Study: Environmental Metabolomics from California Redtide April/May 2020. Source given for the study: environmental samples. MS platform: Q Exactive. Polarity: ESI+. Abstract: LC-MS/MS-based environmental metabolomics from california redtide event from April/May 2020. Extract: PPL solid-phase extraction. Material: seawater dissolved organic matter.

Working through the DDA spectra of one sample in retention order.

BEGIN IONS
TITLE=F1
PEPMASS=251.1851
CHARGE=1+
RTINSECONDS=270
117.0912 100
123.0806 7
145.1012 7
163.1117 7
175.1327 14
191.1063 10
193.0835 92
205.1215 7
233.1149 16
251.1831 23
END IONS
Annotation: Ion C12H27O5+, likely [M+H]+ of C12H26O5; structure open. Likely class: Organooxygen compounds. Confidence 0.96.
Possible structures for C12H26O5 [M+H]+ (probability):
Tetrapropylene glycol, CC(O)COC(C)COC(C)COC(C)CO 0.16
3-[3-[3-(3-hydroxypropoxy)propoxy]propoxy]propan-1-ol, OCCCOCCCOCCCOCCCO 0.07
CC(O)COC(C)COCC(C)OCC(C)O 0.06
CC(O)COCC(C)OC(C)COCC(C)O 0.04
other 0.67
Peak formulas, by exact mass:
117.0912 C6H13O2+
163.1117 C11H15O+ loss of CH12O4
175.1327 C9H19O3+ loss of C3H8O2
251.1831 precursor

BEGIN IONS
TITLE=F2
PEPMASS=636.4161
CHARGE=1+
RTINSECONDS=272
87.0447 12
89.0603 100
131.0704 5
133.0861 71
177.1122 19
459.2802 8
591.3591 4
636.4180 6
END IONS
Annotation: Ion C28H62NO14+, likely [M+NH4]+ of C28H58O14; structure open. Likely class: Organooxygen compounds. Confidence 0.94.
Possible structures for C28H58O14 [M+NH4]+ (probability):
CCOCCOCCOCCOCCOCCOCCOCCOCCOCCOCCOCCOCCOCCO 0.19
OCCOCCOCCOCCOCCOCCOCCCCOCCOCCOCCOCCOCCOCCO (in silico) 0.13
other 0.68
Peak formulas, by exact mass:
87.0447 C4H7O2+
89.0603 C4H9O2+
131.0704 C6H11O3+
177.1122 C8H17O4+
459.2802 C20H43O11+
591.3591 C26H55O14+ loss of C2H7N
636.4180 precursor

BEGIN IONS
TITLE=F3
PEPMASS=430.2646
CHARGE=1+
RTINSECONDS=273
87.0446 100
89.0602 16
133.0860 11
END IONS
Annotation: Ion C18H40NO10+, likely [M+NH4]+ of C18H36O10; structure open. Confidence 1.00.
Possible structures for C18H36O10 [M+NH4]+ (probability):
CC(=O)OCCOCCOCCOCCOCCOCCOCCOCCO (in silico) 0.19
OCCOCCOCCOC=COCCOCCOCCOCCOCCO 0.04
other 0.77
Peak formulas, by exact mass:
87.0446 C4H7O2+
89.0602 C4H9O2+

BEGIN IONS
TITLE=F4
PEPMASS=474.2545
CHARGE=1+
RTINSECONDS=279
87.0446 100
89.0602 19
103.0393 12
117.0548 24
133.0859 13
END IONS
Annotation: Ion C19H40NO12+, likely [M+NH4]+ of C19H36O12; structure open. Likely class: Carboxylic acids and derivatives. Confidence 0.94.
Possible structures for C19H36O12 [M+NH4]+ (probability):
COC(=O)COCCOCCOCCOCCOCCOCCOCCOCC(=O)O 0.46
other 0.54
Peak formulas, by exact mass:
87.0446 C4H7O2+
89.0602 C4H9O2+
103.0393 C4H7O3+
117.0548 C5H9O3+

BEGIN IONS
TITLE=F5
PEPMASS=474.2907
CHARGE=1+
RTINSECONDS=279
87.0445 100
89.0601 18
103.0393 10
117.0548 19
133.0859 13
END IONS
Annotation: Ion C20H44NO11+, likely [M+NH4]+ of C20H40O11; structure open. Likely class: Organooxygen compounds. Confidence 0.98.
Possible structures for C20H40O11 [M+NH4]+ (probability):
CC(=O)OCCOCCOCCOCCOCCOCCOCCOCCOCCO (in silico) 0.23
other 0.77
Peak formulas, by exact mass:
87.0445 C4H7O2+
89.0601 C4H9O2+
103.0393 C4H7O3+
117.0548 C5H9O3+

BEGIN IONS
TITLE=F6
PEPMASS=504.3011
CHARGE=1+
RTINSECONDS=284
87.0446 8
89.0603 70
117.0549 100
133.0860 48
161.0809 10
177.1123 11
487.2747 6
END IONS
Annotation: Level 3: related to the [M+NH4]+ ion of undecaethylene glycol, OCCOCCOCCOCCOCCOCCOCCOCCOCCOCCOCCO, with -CH4 (-16.0313 Da). (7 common, 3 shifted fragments) Ion C21H46NO12+, neutral C21H42O12. Treat the relationship as a lead only.
Peak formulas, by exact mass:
87.0446 C4H7O2+
89.0603 C4H9O2+
117.0549 C5H9O3+
161.0809 C7H13O4+
177.1123 C8H17O4+

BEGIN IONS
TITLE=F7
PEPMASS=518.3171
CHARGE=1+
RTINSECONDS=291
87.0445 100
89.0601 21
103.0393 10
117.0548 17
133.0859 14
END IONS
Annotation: Ion C22H48NO12+, likely [M+NH4]+ of C22H44O12; structure open. Likely class: Carboxylic acids and derivatives. Confidence 0.99.
Possible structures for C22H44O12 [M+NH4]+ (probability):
CC(=O)OCCOCCOCCOCCOCCOCCOCCOCCOCCOCCO (in silico) 0.21
COC(=O)CCOCCOCCOCCOCCOCCOCCOCCOCCOCCO 0.03
other 0.76
Peak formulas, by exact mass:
87.0445 C4H7O2+
89.0601 C4H9O2+
103.0393 C4H7O3+
117.0548 C5H9O3+

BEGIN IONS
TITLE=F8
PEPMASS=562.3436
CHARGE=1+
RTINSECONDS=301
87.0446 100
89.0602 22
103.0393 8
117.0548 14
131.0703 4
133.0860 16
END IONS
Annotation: Ion C24H52NO13+, likely [M+NH4]+ of C24H48O13; structure open. Likely class: Organooxygen compounds. Confidence 0.99.
Possible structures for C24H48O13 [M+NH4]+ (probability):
CC(=O)OCCOCCOCCOCCOCCOCCOCCOCCOCCOCCOCCO (in silico) 0.22
other 0.78
Peak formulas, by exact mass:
87.0446 C4H7O2+
89.0602 C4H9O2+
103.0393 C4H7O3+
117.0548 C5H9O3+
131.0703 C6H11O3+

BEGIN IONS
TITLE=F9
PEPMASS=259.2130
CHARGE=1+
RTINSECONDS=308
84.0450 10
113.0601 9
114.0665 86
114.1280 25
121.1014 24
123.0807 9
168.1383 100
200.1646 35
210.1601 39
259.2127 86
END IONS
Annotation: Best ion formula, uncertain: C12H27N4O2+. Confidence 0.75.
Peak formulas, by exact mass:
84.0450 C4H6NO+
113.0601 C6H9O2+
114.0665 C4H8N3O+
114.1280 C7H16N+
168.1383 C10H18NO+ loss of C2H9N3O
200.1646 C11H22NO2+ loss of CH5N3
210.1601 C11H20N3O+ loss of CH7NO
259.2127 precursor

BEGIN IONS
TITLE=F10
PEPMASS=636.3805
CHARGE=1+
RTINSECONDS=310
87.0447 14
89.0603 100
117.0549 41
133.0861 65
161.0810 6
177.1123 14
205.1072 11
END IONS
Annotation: Ion C27H58NO15+, likely [M+NH4]+ of C27H54O15; structure open. Likely class: Carboxylic acids and derivatives. Confidence 0.98.
Possible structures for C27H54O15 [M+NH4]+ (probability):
O=C(O)CCOCCOCCOCCOCCOCCOCCOCCOCCOCCOCCOCCOCCO 0.18
COC(=O)COCCOCCOCCOCCOCCOCCOCCOCCOCCOCCOCCOCCO 0.13
O=COCCOCCOCCOCCOCCOCCOCCOCCOCCOCCOCCOCCOCCO (in silico) 0.05
other 0.64
Peak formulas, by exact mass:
87.0447 C4H7O2+
89.0603 C4H9O2+
117.0549 C5H9O3+
161.0810 C7H13O4+
177.1123 C8H17O4+
205.1072 C9H17O5+

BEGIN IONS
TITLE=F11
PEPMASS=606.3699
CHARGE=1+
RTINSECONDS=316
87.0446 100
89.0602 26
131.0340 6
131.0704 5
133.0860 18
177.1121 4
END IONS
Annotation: Ion C26H56NO14+, likely [M+NH4]+ of C26H52O14; structure open. Likely class: Carboxylic acids and derivatives. Confidence 1.00.
Possible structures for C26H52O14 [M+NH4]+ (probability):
CC(=O)OCCOCCOCCOCCOCCOCCOCCOCCOCCOCCOCCOCCO (in silico) 0.23
other 0.77
Peak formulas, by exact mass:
87.0446 C4H7O2+
89.0602 C4H9O2+
131.0340 C5H7O4+
131.0704 C6H11O3+
177.1121 C8H17O4+

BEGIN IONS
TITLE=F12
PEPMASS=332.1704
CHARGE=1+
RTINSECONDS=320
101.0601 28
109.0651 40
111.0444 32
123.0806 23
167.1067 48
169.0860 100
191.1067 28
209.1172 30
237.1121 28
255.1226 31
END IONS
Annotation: Ion C15H26NO7+, likely [M+NH4]+ of C15H22O7; structure open. Confidence 0.93.
Peak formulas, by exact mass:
101.0601 C5H9O2+
109.0651 C7H9O+
111.0444 C6H7O2+
167.1067 C10H15O2+
169.0860 C9H13O3+
191.1067 C12H15O2+
209.1172 C12H17O3+
237.1121 C13H17O4+ loss of C2H9NO3
255.1226 C13H19O5+ loss of C2H7NO2

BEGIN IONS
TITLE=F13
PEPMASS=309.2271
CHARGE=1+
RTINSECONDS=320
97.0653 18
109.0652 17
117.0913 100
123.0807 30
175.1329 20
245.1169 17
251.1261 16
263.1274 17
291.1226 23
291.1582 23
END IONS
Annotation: Ion C15H33O6+, likely [M+H]+ of C15H32O6; structure open. Confidence 0.96.
Peak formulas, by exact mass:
97.0653 C6H9O+
109.0652 C7H9O+
117.0913 C6H13O2+
175.1329 C9H19O3+

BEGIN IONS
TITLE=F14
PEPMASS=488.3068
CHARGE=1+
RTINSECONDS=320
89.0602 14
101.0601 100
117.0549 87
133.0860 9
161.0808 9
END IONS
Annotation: Ion C21H46NO11+, likely [M+NH4]+ of C21H42O11; structure open. Likely class: Carboxylic acids and derivatives. Confidence 0.99.
Possible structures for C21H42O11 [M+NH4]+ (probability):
CCOC(=O)CCOCCOCCOCCOCCOCCOCCOCCOCCO 0.17
other 0.83
Peak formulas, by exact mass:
89.0602 C4H9O2+
101.0601 C5H9O2+
117.0549 C5H9O3+
161.0808 C7H13O4+

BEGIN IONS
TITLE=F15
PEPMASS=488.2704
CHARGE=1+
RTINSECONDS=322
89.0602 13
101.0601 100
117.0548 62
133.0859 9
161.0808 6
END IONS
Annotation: Ion C20H42NO12+, likely [M+NH4]+ of C20H38O12; structure open. Likely class: Carboxylic acids and derivatives. Confidence 0.95.
Possible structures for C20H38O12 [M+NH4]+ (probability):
COC(=O)COCCOCCOCCOCCOCCOCCOCCOCC(=O)OC 0.30
O=C(O)CCOCCOCCOCCOCCOCCOCCOCCOCCC(=O)O 0.23
other 0.47
Peak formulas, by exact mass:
89.0602 C4H9O2+
101.0601 C5H9O2+
117.0548 C5H9O3+
161.0808 C7H13O4+

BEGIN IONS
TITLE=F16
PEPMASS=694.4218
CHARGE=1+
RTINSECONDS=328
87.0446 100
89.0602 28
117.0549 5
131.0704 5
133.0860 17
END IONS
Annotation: Ion C30H64NO16+, likely [M+NH4]+ of C30H60O16; structure open. Likely class: Organooxygen compounds. Confidence 0.98.
Possible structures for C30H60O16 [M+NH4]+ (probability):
CC(=O)OCCOCCOCCOCCOCCOCCOCCOCCOCCOCCOCCOCCOCCOCCO (in silico) 0.18
other 0.82
Peak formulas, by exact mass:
87.0446 C4H7O2+
89.0602 C4H9O2+
117.0549 C5H9O3+
131.0704 C6H11O3+

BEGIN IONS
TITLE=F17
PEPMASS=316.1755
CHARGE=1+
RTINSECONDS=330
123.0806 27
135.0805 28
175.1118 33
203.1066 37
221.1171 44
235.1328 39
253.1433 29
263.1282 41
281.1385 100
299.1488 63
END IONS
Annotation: Ion C15H26NO6+, likely [M+NH4]+ of C15H22O6; structure open. Confidence 0.95.
Peak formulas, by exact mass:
175.1118 C12H15O+
203.1066 C13H15O2+
221.1171 C13H17O3+ loss of C2H9NO3
235.1328 C14H19O3+ loss of CH7NO3
253.1433 C14H21O4+ loss of CH5NO2
263.1282 C15H19O4+ loss of 2 H2O + NH3
281.1385 C15H21O5+ loss of H2O + NH3

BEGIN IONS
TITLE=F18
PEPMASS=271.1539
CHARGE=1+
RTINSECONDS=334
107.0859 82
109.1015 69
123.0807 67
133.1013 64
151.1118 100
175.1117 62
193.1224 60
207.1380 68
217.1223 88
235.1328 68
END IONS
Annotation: Ion C14H23O5+, likely [M+H]+ of C14H22O5; structure open. Confidence 0.83.
Peak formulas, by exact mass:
107.0859 C8H11+
109.1015 C8H13+
151.1118 C10H15O+
175.1117 C12H15O+ loss of C2H8O4
193.1224 C12H17O2+ loss of C2H6O3
207.1380 C13H19O2+ loss of CH2O2 + H2O
217.1223 C14H17O2+ loss of 3 H2O
235.1328 C14H19O3+ loss of 2 H2O

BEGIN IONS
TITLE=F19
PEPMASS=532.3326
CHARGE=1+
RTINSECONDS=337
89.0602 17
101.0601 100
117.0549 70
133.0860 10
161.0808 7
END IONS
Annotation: Ion C23H50NO12+, likely [M+NH4]+ of C23H46O12; structure open. Likely class: Carboxylic acids and derivatives. Confidence 0.99.
Possible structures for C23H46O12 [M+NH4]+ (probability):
CCOC(=O)CCOCCOCCOCCOCCOCCOCCOCCOCCOCCO 0.30
CCOCCOCCOCCOCCOCCOCCOCCOCCOCCOCC(=O)OC 0.20
other 0.50
Peak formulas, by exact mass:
89.0602 C4H9O2+
101.0601 C5H9O2+
117.0549 C5H9O3+
161.0808 C7H13O4+

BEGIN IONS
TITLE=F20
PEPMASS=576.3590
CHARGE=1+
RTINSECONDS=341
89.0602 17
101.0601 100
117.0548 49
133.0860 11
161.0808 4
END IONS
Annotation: Ion C25H54NO13+, likely [M+NH4]+ of C25H50O13; structure open. Confidence 0.98.
Possible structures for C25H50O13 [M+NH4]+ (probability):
CCOC(=O)CCOCCOCCOCCOCCOCCOCCOCCOCCOCCOCCO 0.46
CCOCCOCCOCCOCCOCCOCCOCCOCCOCCOCCOCC(=O)OC 0.11
other 0.43
Peak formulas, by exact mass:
89.0602 C4H9O2+
101.0601 C5H9O2+
117.0548 C5H9O3+
161.0808 C7H13O4+

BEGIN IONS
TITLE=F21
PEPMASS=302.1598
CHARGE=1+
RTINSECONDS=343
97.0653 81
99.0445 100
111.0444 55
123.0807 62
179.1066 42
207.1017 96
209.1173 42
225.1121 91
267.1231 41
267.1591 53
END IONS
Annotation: Ion C14H24NO6+, likely [M+NH4]+ of C14H20O6; structure open. Confidence 0.99.
Peak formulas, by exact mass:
97.0653 C6H9O+
99.0445 C5H7O2+
111.0444 C6H7O2+
179.1066 C11H15O2+
207.1017 C12H15O3+ loss of C2H9NO3
209.1173 C12H17O3+ loss of C2H7NO3
225.1121 C12H17O4+ loss of C2H7NO2
267.1231 C14H19O5+ loss of H2O + NH3

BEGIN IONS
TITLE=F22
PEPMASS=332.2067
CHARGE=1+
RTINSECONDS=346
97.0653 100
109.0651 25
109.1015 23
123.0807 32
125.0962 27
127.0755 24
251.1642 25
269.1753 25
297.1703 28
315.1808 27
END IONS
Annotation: Ion formula C16H30NO6+; adduct and structure open. Confidence 0.98.
Peak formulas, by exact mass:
97.0653 C6H9O+
109.0651 C7H9O+
109.1015 C8H13+
125.0962 C8H13O+
127.0755 C7H11O2+
251.1642 C15H23O3+ loss of CH7NO3
269.1753 C15H25O4+ loss of CH5NO2
297.1703 C16H25O5+ loss of H2O + NH3
315.1808 C16H27O6+ loss of NH3

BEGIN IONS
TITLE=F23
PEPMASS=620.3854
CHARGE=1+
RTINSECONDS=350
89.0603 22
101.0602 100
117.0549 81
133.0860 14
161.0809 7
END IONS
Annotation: Ion C27H58NO14+, likely [M+NH4]+ of C27H54O14; structure open. Confidence 0.97.
Possible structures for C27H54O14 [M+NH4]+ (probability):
CCOC(=O)CCOCCOCCOCCOCCOCCOCCOCCOCCOCCOCCOCCO 0.51
CCC(=O)OCCOCCOCCOCCOCCOCCOCCOCCOCCOCCOCCOCCO (in silico) 0.03
other 0.46
Peak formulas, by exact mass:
89.0603 C4H9O2+
101.0602 C5H9O2+
117.0549 C5H9O3+
161.0809 C7H13O4+

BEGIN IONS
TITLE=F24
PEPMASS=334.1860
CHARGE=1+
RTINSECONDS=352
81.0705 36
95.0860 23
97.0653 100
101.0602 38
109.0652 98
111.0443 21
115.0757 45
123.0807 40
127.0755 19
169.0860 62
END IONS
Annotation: Ion C15H28NO7+, likely [M+NH4]+ of C15H24O7; structure open. Confidence 0.90.
Peak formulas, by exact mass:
81.0705 C6H9+
95.0860 C7H11+
97.0653 C6H9O+
101.0602 C5H9O2+
109.0652 C7H9O+
111.0443 C6H7O2+
115.0757 C6H11O2+
127.0755 C7H11O2+
169.0860 C9H13O3+

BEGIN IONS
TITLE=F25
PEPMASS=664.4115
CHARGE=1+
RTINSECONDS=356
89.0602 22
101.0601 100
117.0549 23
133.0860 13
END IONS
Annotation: Ion C29H62NO15+, likely [M+NH4]+ of C29H58O15; structure open. Confidence 0.99.
Possible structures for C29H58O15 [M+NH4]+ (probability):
CCOC(=O)CCOCCOCCOCCOCCOCCOCCOCCOCCOCCOCCOCCOCCO 0.43
OCCOCCOCCOCCOCCOCCOCCOCCOCCOCCOCCOCCOCCOCC1CO1 0.05
CC1(C)OCC(COCOCCOCCOCCOCCOCCOCCOCCOCCOCCOCCOCCO)O1 0.05
other 0.47
Peak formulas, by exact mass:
89.0602 C4H9O2+
101.0601 C5H9O2+
117.0549 C5H9O3+

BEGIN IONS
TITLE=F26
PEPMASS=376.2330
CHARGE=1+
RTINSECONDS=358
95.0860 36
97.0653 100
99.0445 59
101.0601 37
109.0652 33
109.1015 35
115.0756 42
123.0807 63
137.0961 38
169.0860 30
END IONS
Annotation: Ion C18H34NO7+, likely [M+NH4]+ of C18H30O7; structure open. Confidence 0.93.
Peak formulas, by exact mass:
95.0860 C7H11+
97.0653 C6H9O+
99.0445 C5H7O2+
101.0601 C5H9O2+
109.0652 C7H9O+
109.1015 C8H13+
115.0756 C6H11O2+
169.0860 C9H13O3+

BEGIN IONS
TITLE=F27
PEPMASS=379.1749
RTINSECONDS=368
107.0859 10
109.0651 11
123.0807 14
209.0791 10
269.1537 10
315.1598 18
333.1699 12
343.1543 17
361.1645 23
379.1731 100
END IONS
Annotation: No annotation.

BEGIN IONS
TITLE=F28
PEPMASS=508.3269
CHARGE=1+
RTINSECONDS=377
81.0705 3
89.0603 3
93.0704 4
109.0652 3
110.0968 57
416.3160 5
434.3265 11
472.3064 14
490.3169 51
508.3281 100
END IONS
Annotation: Ion formula C28H46NO7+; adduct and structure open. Confidence 1.00.
Peak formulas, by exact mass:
81.0705 C6H9+
93.0704 C7H9+
109.0652 C7H9O+
110.0968 C7H12N+
416.3160 C26H42NO3+ loss of C2H4O4
434.3265 C26H44NO4+ loss of C2H2O3
472.3064 C28H42NO5+ loss of 2 H2O
490.3169 C28H44NO6+ loss of H2O
508.3281 precursor

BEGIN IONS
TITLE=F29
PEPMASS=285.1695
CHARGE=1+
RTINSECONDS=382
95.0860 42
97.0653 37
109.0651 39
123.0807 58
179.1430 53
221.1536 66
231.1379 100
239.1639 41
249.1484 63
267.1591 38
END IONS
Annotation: Ion formula C15H25O5+; adduct and structure open. Confidence 1.00.
Peak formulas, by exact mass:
95.0860 C7H11+
97.0653 C6H9O+
109.0651 C7H9O+
179.1430 C12H19O+
221.1536 C14H21O2+ loss of CH2O2 + H2O
231.1379 C15H19O2+ loss of 3 H2O
239.1639 C14H23O3+ loss of CH2O2
249.1484 C15H21O3+ loss of 2 H2O
267.1591 C15H23O4+ loss of H2O

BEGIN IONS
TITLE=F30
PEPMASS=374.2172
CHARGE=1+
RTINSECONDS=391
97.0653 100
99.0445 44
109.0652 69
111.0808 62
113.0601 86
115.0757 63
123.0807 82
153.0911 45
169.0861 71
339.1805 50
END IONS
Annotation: Ion formula C18H32NO7+; adduct and structure open. Confidence 0.93.
Peak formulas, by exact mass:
97.0653 C6H9O+
99.0445 C5H7O2+
109.0652 C7H9O+
111.0808 C7H11O+
113.0601 C6H9O2+
115.0757 C6H11O2+
153.0911 C9H13O2+
169.0861 C9H13O3+
339.1805 C18H27O6+ loss of H2O + NH3

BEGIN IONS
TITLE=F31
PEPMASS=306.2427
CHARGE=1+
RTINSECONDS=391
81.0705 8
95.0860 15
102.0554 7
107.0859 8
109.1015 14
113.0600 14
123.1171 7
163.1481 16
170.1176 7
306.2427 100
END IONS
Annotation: Ion formula C19H32NO2+; adduct and structure open. Confidence 0.99.
Peak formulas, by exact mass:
81.0705 C6H9+
95.0860 C7H11+
102.0554 C4H8NO2+
107.0859 C8H11+
109.1015 C8H13+
113.0600 C6H9O2+
123.1171 C9H15+
163.1481 C12H19+
170.1176 C9H16NO2+
306.2427 precursor

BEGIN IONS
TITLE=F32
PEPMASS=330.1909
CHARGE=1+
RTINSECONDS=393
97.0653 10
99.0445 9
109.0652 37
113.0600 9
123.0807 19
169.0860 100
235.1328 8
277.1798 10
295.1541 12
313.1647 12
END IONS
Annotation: Ion C16H28NO6+, likely [M+NH4]+ of C16H24O6; structure open. Confidence 0.97.
Peak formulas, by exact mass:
97.0653 C6H9O+
99.0445 C5H7O2+
109.0652 C7H9O+
113.0600 C6H9O2+
169.0860 C9H13O3+
235.1328 C14H19O3+ loss of C2H9NO3
295.1541 C16H23O5+ loss of H2O + NH3
313.1647 C16H25O6+ loss of NH3

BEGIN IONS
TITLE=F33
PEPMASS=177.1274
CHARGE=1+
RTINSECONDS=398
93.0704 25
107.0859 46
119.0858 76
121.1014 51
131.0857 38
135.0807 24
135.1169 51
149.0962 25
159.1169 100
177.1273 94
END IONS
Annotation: Ion formula C12H17O+; adduct and structure open. Confidence 1.00.
Peak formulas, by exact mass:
93.0704 C7H9+ loss of C5H8O
107.0859 C8H11+ loss of C4H6O
119.0858 C9H11+ loss of C3H6O
131.0857 C10H11+ loss of C2H6O
135.1169 C10H15+ loss of C2H2O
159.1169 C12H15+ loss of H2O
177.1273 precursor

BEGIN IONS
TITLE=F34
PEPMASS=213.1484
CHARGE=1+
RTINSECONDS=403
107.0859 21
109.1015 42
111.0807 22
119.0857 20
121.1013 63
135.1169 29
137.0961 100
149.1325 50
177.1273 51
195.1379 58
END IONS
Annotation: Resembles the [M+H]+ spectrum of Loliolide (CC1(C)CC(O)CC2(C)OC(=O)C=C12, m/z 197.1172); the precursor differs by +CH4. 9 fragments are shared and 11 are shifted. Formula C12H20O3, [M+H]+. The link is tentative.
Peak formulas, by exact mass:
107.0859 C8H11+
109.1015 C8H13+
111.0807 C7H11O+
119.0857 C9H11+ loss of C3H10O3
135.1169 C10H15+ loss of C2H6O3
149.1325 C11H17+ loss of CH2O2 + H2O
177.1273 C12H17O+ loss of 2 H2O
195.1379 C12H19O2+ loss of H2O

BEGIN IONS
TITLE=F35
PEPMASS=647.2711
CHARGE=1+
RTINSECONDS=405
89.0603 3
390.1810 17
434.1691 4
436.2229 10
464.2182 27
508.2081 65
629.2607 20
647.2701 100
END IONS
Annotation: Ion C34H39N4O9+, likely [M+H]+ of C34H38N4O9; structure open. Likely class: Tetrapyrroles and derivatives. Confidence 0.97.
Peak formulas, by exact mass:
436.2229 C22H32N2O7+•
464.2182 C26H30N3O5+
508.2081 C27H30N3O7+
629.2607 C34H37N4O8+ loss of H2O
647.2701 precursor

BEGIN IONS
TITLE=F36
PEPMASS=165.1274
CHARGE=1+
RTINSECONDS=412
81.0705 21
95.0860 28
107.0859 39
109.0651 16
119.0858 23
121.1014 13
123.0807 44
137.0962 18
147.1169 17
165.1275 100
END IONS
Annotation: Ion formula C11H17O+; adduct and structure open. Confidence 1.00.
Peak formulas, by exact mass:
81.0705 C6H9+ loss of C5H8O
95.0860 C7H11+ loss of C4H6O
107.0859 C8H11+ loss of C3H6O
109.0651 C7H9O+ loss of C4H8
119.0858 C9H11+ loss of C2H6O
147.1169 C11H15+ loss of H2O
165.1275 precursor

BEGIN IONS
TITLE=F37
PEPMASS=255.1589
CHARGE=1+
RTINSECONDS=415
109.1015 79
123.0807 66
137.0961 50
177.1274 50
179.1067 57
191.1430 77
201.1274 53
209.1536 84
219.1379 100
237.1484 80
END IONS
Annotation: Level 3: related to the [M+H-H2O]+ ion of Dihydroartemisinin, CC1CCC2C(C)C(O)OC3OC4(C)CCC1C32OO4, with -C (-12.0000 Da). (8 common, 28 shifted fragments) Ion formula C14H23O4+. The link is tentative.
Peak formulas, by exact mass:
109.1015 C8H13+
177.1274 C12H17O+ loss of C2H6O3
179.1067 C11H15O2+ loss of C3H8O2
191.1430 C13H19O+ loss of CH2O2 + H2O
201.1274 C14H17O+ loss of 3 H2O
209.1536 C13H21O2+ loss of CH2O2
219.1379 C14H19O2+ loss of 2 H2O
237.1484 C14H21O3+ loss of H2O

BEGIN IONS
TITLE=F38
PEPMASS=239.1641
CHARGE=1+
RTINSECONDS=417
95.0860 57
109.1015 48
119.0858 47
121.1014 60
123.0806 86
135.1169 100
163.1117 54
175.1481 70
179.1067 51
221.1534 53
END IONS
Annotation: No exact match. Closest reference: 5-hydroxyculmorin, CC1(C)C(O)CCC2(C)C3C(O)CC2(C)C(O)C31 ([M+H-H2O]+ 237.1849), shifted by +1.9793 (+O -CH2). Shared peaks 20, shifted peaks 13. That gives C14H23O3+. The link is tentative.
Peak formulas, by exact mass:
95.0860 C7H11+
109.1015 C8H13+
119.0858 C9H11+
135.1169 C10H15+
163.1117 C11H15O+ loss of C3H8O2
175.1481 C13H19+ loss of CH2O2 + H2O
179.1067 C11H15O2+ loss of C3H8O
221.1534 C14H21O2+ loss of H2O
